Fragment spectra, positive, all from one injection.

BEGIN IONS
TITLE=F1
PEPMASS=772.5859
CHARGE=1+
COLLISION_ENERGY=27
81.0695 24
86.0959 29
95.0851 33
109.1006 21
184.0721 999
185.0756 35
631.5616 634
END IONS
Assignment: Ion formula C43H83NO8P+; adduct and structure open. Retention 12.5 min.
Peaks:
  184.0721 C5H15NO4P+
  631.5616 C41H75O4+

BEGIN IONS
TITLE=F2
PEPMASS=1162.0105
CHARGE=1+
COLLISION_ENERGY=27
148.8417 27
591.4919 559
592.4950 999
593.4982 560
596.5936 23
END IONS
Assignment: Unknown. Retention 12.5 min.

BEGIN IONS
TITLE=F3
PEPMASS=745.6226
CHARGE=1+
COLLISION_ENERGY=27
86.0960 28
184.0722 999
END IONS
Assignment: Ion C42H86N2O6P+, likely [M+H]+ of C42H85N2O6P; structure open. Retention 12.5 min.
Peaks:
  184.0722 C5H15NO4P+

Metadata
Source: Helicoverpa armigera
Acquired on: Thermo Fusion Tribrid Orbitrap
Method: positive mode
Time: mid response (12-24 h)
Medium: artificial diet
Material: whole larvae
Treatment: artificial diet (control)
Sample: sample source: Mid
Title: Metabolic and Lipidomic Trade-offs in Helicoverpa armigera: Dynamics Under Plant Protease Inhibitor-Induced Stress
